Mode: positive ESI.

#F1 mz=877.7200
877.723 (100.0) = C55H98NaO6+ (precursor)
95.086 (53.8) = C7H11+
575.502 (33.4)
573.486 (30.6)
601.518 (27.5)
109.101 (26.2) = C8H13+
121.101 (26.2) = C9H13+
135.117 (25.5) = C10H15+
597.486 (20.2)
97.101 (17.5) = C7H13+
595.469 (17.2)
623.499 (16.8) = C39H68NaO4+
821.691 (15.1)
123.117 (12.9) = C9H15+
149.132 (11.6) = C11H17+
765.625 (11.3)
107.086 (11.2) = C8H11+
93.070 (11.1) = C7H9+
137.133 (9.9) = C10H17+
237.220 (8.2)
265.252 (8.0)
163.148 (5.2) = C12H19+
111.117 (5.1) = C8H15+
219.210 (4.8)
599.508 (4.2) = C39H67O4+
161.133 (4.0) = C12H17+
147.117 (3.6) = C11H15+
133.101 (3.6) = C10H13+
What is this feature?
Likely formula C55H98O6 ([M+Na]+, ion C55H98NaO6+). Class: Glycerolipids. Estimated probability 0.94. RT 70.2 min.

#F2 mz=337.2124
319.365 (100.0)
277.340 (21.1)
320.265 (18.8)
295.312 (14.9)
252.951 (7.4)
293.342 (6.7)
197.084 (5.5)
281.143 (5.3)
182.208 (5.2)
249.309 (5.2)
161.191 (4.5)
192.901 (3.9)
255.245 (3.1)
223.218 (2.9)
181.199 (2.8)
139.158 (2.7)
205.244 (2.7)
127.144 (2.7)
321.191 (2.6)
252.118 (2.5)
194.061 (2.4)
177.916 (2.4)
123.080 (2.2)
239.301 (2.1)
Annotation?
No annotation. RT 87.7 min.

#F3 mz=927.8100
628.537 (100.0)
95.086 (83.4) = C7H11+
602.521 (72.3)
630.553 (65.0)
627.533 (54.8)
184.073 (53.2)
109.101 (52.2) = C8H13+
121.101 (46.3) = C9H13+
601.519 (39.6)
629.548 (33.5)
604.535 (32.8)
135.117 (31.4) = C10H15+
339.289 (29.0) = C21H39O3+
265.252 (28.2) = C18H33O+
123.117 (24.6) = C9H15+
97.102 (22.8) = C7H13+
107.086 (22.3) = C8H11+
149.133 (22.3) = C11H17+
603.531 (22.1)
266.257 (15.8)
93.070 (14.9) = C7H9+
177.164 (13.0) = C13H21+
137.132 (12.5) = C10H17+
111.117 (12.2) = C8H15+
96.089 (12.0)
291.264 (12.0) = C15H35N2O3+
340.292 (11.9)
191.180 (11.8) = C14H23+
Which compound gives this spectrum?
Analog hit: TG 56:5 | [M+NH4]+ | delta +0.9952 | +N -CH. That gives C58H103NO6 ([M+NH4]+). Treat the relationship as a lead only. RT 70.9 min.

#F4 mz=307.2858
138.128 (100.0) = C9H16N+ loss of C9H19N3
178.159 (81.1) = C12H20N+ loss of C6H15N3
250.228 (58.0) = C15H28N3+ loss of C3H7N
153.139 (41.9) = C9H17N2+ loss of C9H18N2
98.097 (41.0) = C6H12N+
307.289 (25.9) = C18H35N4+ (precursor)
193.170 (15.9) = C12H21N2+ loss of C6H14N2
235.217 (13.2) = C15H27N2+ loss of C3H8N2
290.259 (12.2) = C18H32N3+ loss of NH3
121.028 (11.2)
195.185 (8.9) = C12H23N2+ loss of C6H12N2
155.154 (8.2) = C9H19N2+ loss of C9H16N2
192.138 (7.6)
179.154 (5.5) = C11H19N2+ loss of C7H16N2
213.055 (4.4)
247.181 (4.3)
154.122 (4.1)
218.191 (3.9)
250.180 (3.9)
124.112 (3.7)
109.101 (3.6)
95.086 (3.6)
139.123 (3.5)
210.198 (3.4)
164.144 (2.8)
113.107 (2.7)
112.112 (2.6)
289.239 (2.5)
Best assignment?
The ion is C18H35N4+. Estimated probability 0.99. RT 89.7 min.

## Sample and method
Sample origin: Homo sapiens
Mass spectrometer: LTQ Orbitrap Velos
Preparation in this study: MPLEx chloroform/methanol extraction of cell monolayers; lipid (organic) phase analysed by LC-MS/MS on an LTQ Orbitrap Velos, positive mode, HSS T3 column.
Treatment: icMERS-CoV infection
Time: 48 h
Material: primary human airway epithelial cells
Method: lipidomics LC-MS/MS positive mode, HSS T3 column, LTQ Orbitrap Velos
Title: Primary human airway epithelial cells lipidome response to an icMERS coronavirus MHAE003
